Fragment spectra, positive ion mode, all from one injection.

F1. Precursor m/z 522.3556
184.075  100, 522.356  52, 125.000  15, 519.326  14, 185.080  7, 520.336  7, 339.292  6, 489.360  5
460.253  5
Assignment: Ion formula C26H53NO7P+; adduct and structure open. Retention 7.6 min.
Annotated peaks: 125.000 = C2H6O4P+; 339.292 = C21H39O3+; 522.356 = C26H53NO7P+ (precursor)

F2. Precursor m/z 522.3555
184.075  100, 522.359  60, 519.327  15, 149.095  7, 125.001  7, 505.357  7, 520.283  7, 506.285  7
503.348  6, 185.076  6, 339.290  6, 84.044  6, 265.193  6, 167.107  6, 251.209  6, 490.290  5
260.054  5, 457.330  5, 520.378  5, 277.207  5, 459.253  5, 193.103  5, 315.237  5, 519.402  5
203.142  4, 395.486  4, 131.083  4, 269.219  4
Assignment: Ion formula C26H53NO7P+; adduct and structure open. Class: Glycerophospholipids. Retention 7.7 min.
Annotated peaks: 84.044 = C4H6NO+; 125.001 = C2H6O4P+; 167.107 = C10H15O2+; 193.103 = C15H13+; 203.142 = C14H19O+; 265.193 = C13H30O3P+; 339.290 = C21H39O3+; 457.330 = C22H50O7P+ (C4H3N lost); 522.359 = C26H53NO7P+ (precursor)

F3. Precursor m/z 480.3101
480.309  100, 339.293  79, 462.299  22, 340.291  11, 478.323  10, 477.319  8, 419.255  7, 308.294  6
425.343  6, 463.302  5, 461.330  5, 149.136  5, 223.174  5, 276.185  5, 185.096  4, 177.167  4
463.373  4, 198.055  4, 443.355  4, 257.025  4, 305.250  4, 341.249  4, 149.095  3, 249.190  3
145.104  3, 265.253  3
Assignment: LPE 18:1, C23H46NO7P, [M+H]+; lysophosphatidylethanolamine by its class-specific fragments. The chain is known only by its carbons and double bonds. Retention 7.7 min.
Annotated peaks: 149.095 = C10H13O+; 177.167 = C13H21+; 265.253 = C18H33O+; 305.250 = C20H33O2+; 308.294 = C20H38NO+; 339.293 = C21H39O3+; 341.249 = C16H38O5P+; 419.255 = C21H40O6P+ (C2H7NO lost); 462.299 = C23H45NO6P+ (H2O lost); 480.309 = C23H47NO7P+ (precursor)

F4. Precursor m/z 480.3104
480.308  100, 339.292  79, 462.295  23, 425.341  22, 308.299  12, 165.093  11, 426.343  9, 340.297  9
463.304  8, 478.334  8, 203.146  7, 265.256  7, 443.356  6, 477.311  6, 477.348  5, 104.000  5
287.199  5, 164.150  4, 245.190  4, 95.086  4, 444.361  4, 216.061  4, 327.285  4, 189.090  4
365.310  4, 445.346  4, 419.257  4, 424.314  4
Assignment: Lipid: LPE 18:1 (C23H46NO7P, [M+H]+). Double-bond position and branching are not determined. Retention 7.7 min.
Annotated peaks: 95.086 = C7H11+; 104.000 = C2H2NO4+; 165.093 = C10H13O2+; 189.090 = C12H13O2+; 203.146 = C14H19O+; 216.061 = C5H15NO6P+; 245.190 = C17H25O+; 265.256 = C18H33O+; 308.299 = C20H38NO+; 339.292 = C21H39O3+; 419.257 = C21H40O6P+ (C2H7NO lost); 462.295 = C23H45NO6P+ (H2O lost); 480.308 = C23H47NO7P+ (precursor)

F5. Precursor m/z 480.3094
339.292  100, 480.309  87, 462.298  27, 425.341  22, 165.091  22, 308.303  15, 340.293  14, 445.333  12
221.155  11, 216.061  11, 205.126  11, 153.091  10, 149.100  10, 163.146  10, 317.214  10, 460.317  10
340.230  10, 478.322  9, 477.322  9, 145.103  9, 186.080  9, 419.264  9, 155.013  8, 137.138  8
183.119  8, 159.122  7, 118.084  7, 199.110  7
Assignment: [M+H]+ of LPE 18:1, C23H46NO7P (rule-based lipid annotation). Retention 7.7 min.
Annotated peaks: 145.103 = C11H13+; 153.091 = C9H13O2+; 165.091 = C10H13O2+; 183.119 = C14H15+; 199.110 = C7H20O4P+; 221.155 = C14H21O2+; 317.214 = C20H29O3+; 339.292 = C21H39O3+; 462.298 = C23H45NO6P+ (H2O lost); 480.309 = C23H47NO7P+ (precursor)

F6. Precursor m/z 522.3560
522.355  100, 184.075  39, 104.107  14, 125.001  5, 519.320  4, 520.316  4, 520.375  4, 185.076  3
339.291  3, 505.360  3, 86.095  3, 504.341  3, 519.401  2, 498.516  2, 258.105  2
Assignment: [M+H]+ of LPC 18:1, C26H52NO7P (rule-based lipid annotation). Double-bond position and branching are not determined. Retention 7.8 min.
Annotated peaks: 86.095 = C5H12N+; 104.107 = C5H14NO+; 125.001 = C2H6O4P+; 339.291 = C21H39O3+; 522.355 = C26H53NO7P+ (precursor)

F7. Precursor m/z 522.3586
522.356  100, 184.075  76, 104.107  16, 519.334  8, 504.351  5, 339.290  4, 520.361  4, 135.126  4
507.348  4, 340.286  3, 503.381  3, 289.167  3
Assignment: Level 3: LPC 18:1 | C26H52NO7P | [M+H]+. Retention 7.8 min.
Annotated peaks: 104.107 = C5H14NO+; 339.290 = C21H39O3+; 340.286 = C20H38NO3+; 504.351 = C26H51NO6P+ (H2O lost); 522.356 = C26H53NO7P+ (precursor)

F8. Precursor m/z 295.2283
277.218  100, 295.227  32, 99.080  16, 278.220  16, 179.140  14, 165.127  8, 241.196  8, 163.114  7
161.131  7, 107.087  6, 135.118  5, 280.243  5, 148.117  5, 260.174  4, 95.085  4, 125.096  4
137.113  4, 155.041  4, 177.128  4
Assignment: C18H31O3+; most likely C18H30O3 as [M+H]+. No structure assigned. Retention 7.9 min.
Annotated peaks: 95.085 = C7H11+; 99.080 = C6H11O+; 107.087 = C8H11+; 125.096 = C8H13O+; 135.118 = C10H15+; 163.114 = C11H15O+; 165.127 = C11H17O+; 177.128 = C12H17O+; 241.196 = C18H25+ (3 H2O lost); 277.218 = C18H29O2+ (H2O lost); 295.227 = C18H31O3+ (precursor)

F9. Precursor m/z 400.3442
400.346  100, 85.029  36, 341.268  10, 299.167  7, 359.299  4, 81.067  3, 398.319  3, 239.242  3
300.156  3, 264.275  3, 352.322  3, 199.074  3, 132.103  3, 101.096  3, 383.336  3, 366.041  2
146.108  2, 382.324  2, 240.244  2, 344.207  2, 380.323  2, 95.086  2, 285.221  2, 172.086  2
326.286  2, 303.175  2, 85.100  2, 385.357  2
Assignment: Ion formula C23H46NO4+; adduct and structure open. Class: Fatty Acyls. Retention 7.9 min.
Annotated peaks: 85.029 = C4H5O2+; 85.100 = C6H13+; 95.086 = C7H11+; 101.096 = C6H13O+; 132.103 = C6H14NO2+; 341.268 = C20H37O4+ (C3H9N lost); 352.322 = C22H42NO2+ (CH4O2 lost); 400.346 = C23H46NO4+ (precursor)

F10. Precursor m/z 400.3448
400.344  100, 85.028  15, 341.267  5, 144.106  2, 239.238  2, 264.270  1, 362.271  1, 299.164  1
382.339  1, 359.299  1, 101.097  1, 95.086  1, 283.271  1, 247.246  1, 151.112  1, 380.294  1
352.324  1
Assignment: Ion formula C23H46NO4+; adduct and structure open. Retention 7.9 min.
Annotated peaks: 85.028 = C4H5O2+; 95.086 = C7H11+; 101.097 = C6H13O+; 151.112 = C10H15O+; 239.238 = C16H31O+; 264.270 = C18H34N+; 341.267 = C20H37O4+ (C3H9N lost); 352.324 = C22H42NO2+ (CH4O2 lost); 400.344 = C23H46NO4+ (precursor)

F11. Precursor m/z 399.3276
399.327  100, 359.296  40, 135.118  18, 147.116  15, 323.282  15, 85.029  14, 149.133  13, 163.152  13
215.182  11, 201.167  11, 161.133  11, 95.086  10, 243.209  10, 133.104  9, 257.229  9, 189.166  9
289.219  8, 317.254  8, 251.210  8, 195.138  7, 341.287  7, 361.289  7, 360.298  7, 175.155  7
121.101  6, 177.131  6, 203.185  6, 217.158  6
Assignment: Ion formula C27H43O2+; adduct and structure open. Class: Steroids and steroid derivatives. Retention 8.1 min.
Annotated peaks: 85.029 = C4H5O2+; 95.086 = C7H11+; 121.101 = C9H13+; 135.118 = C10H15+; 147.116 = C11H15+; 149.133 = C11H17+; 161.133 = C12H17+; 189.166 = C14H21+; 195.138 = C12H19O2+; 201.167 = C15H21+; 215.182 = C16H23+; 217.158 = C15H21O+; 243.209 = C18H27+; 257.229 = C19H29+; 289.219 = C19H29O2+; 341.287 = C24H37O+ (C3H6O lost); 359.296 = C24H39O2+ (C3H4 lost); 399.327 = C27H43O2+ (precursor)

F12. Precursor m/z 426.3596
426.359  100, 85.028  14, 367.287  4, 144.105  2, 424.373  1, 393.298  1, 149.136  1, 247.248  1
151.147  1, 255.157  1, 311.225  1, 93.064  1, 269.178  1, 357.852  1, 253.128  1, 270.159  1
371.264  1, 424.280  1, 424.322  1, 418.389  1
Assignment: Ion formula C25H48NO4+; adduct and structure open. Class: Fatty Acyls. Retention 8.1 min.
Annotated peaks: 85.028 = C4H5O2+; 151.147 = C11H19+; 269.178 = C15H25O4+; 311.225 = C18H31O4+; 367.287 = C22H39O4+ (C3H9N lost); 426.359 = C25H48NO4+ (precursor)

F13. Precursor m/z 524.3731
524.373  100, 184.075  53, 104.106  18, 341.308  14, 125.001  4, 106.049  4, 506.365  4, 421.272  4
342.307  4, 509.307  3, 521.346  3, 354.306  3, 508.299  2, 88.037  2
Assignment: LPC 18:0, C26H54NO7P, [M+H]+; lysophosphatidylcholine by its class-specific fragments. Branching and the place of the chain on the backbone are not determined. Retention 8.4 min.
Annotated peaks: 104.106 = C5H14NO+; 106.049 = C3H8NO3+; 125.001 = C2H6O4P+; 341.308 = C21H41O3+; 421.272 = C21H42O6P+; 506.365 = C26H53NO6P+ (H2O lost); 524.373 = C26H55NO7P+ (precursor)

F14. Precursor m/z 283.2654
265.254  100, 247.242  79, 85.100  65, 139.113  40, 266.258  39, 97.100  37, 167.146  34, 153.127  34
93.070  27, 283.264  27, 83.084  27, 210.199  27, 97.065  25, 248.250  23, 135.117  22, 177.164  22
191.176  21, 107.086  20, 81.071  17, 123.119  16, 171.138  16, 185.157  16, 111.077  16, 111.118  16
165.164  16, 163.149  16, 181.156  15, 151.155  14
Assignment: Ion formula C18H35O2+; adduct and structure open. Retention 8.4 min.
Annotated peaks: 81.071 = C6H9+; 83.084 = C6H11+; 85.100 = C6H13+; 93.070 = C7H9+; 97.065 = C6H9O+; 97.100 = C7H13+; 107.086 = C8H11+; 111.118 = C8H15+; 123.119 = C9H15+; 135.117 = C10H15+; 139.113 = C9H15O+; 153.127 = C10H17O+; 165.164 = C12H21+; 171.138 = C10H19O2+; 247.242 = C18H31+ (2 H2O lost); 265.254 = C18H33O+ (H2O lost); 283.264 = C18H35O2+ (precursor)

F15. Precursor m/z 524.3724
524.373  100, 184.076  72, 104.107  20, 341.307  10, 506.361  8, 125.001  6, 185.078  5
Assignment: Level 3: LPC 18:0 | C26H54NO7P | [M+H]+. The spectrum gives chain length, not branching or attachment site. Retention 8.4 min.
Annotated peaks: 104.107 = C5H14NO+; 125.001 = C2H6O4P+; 341.307 = C21H41O3+; 506.361 = C26H53NO6P+ (H2O lost); 524.373 = C26H55NO7P+ (precursor)

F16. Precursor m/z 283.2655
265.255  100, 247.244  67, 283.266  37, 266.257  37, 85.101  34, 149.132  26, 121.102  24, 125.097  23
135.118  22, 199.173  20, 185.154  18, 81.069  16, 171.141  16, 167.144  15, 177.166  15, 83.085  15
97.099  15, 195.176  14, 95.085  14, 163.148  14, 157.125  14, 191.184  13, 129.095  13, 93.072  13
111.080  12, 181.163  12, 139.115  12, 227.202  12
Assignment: Ion formula C18H35O2+; adduct and structure open. Retention 8.5 min.
Annotated peaks: 81.069 = C6H9+; 83.085 = C6H11+; 85.101 = C6H13+; 93.072 = C7H9+; 95.085 = C7H11+; 111.080 = C7H11O+; 121.102 = C9H13+; 125.097 = C8H13O+; 135.118 = C10H15+; 149.132 = C11H17+; 167.144 = C11H19O+; 185.154 = C11H21O2+ (C7H14 lost); 195.176 = C13H23O+ (C5H12O lost); 227.202 = C14H27O2+ (C4H8 lost); 247.244 = C18H31+ (2 H2O lost); 265.255 = C18H33O+ (H2O lost); 283.266 = C18H35O2+ (precursor)

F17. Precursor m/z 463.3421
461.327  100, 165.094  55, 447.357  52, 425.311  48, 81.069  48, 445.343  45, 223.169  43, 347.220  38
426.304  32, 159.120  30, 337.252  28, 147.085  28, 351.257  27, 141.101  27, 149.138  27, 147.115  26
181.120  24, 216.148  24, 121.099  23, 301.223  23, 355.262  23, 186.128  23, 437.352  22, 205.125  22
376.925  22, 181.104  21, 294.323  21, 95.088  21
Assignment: Unassigned. Retention 8.5 min.

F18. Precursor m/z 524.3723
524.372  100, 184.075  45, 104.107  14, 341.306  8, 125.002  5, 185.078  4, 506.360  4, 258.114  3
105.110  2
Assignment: Lipid: LPC 18:0 (C26H54NO7P, [M+H]+). Branching and the place of the chain on the backbone are not determined. Retention 8.5 min.
Annotated peaks: 104.107 = C5H14NO+; 125.002 = C2H6O4P+; 341.306 = C21H41O3+; 506.360 = C26H53NO6P+ (H2O lost); 524.372 = C26H55NO7P+ (precursor)

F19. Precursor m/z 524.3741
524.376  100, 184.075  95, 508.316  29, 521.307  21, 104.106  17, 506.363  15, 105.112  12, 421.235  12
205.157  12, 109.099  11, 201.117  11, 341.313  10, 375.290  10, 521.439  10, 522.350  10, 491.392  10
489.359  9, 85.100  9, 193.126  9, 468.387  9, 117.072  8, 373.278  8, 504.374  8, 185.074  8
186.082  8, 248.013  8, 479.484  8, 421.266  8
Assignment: [M+H]+ of LPC 18:0, C26H54NO7P (rule-based lipid annotation). The spectrum gives chain length, not branching or attachment site. Retention 8.6 min.
Annotated peaks: 104.106 = C5H14NO+; 117.072 = C9H9+; 373.278 = C24H37O3+; 375.290 = C24H39O3+; 468.387 = C24H55NO5P+ (C2O2 lost); 506.363 = C26H53NO6P+ (H2O lost); 524.376 = C26H55NO7P+ (precursor)

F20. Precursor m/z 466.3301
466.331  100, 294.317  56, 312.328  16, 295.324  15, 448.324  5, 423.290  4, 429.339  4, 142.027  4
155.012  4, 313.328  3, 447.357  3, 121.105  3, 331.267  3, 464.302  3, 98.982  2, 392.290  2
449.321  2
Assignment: C23H49NO6P+; most likely C23H48NO6P as [M+H]+. No structure assigned. Class: Glycerophospholipids. Retention 8.6 min.
Annotated peaks: 142.027 = C2H9NO4P+; 294.317 = C20H40N+; 312.328 = C20H42NO+; 331.267 = C22H35O2+; 392.290 = C20H43NO4P+ (C3H6O2 lost); 423.290 = C21H44O6P+ (C2H5N lost); 448.324 = C23H47NO5P+ (H2O lost); 466.331 = C23H49NO6P+ (precursor)
Chance of each structure for C23H48NO6P [M+H]+: CCCCCCCCC=CCCCCCCCCNCCOP(=O)(O)OCC(O)CO (in silico), p=9%; other, p=91%

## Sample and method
Sample origin: Mus musculus
MS platform: maXis
Preparation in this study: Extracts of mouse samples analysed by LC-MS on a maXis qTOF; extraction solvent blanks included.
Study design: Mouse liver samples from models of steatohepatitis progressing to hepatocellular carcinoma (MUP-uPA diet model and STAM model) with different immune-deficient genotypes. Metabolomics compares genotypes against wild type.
Genotype: Cd8a knockout
Model: MUP-uPA
Dataset: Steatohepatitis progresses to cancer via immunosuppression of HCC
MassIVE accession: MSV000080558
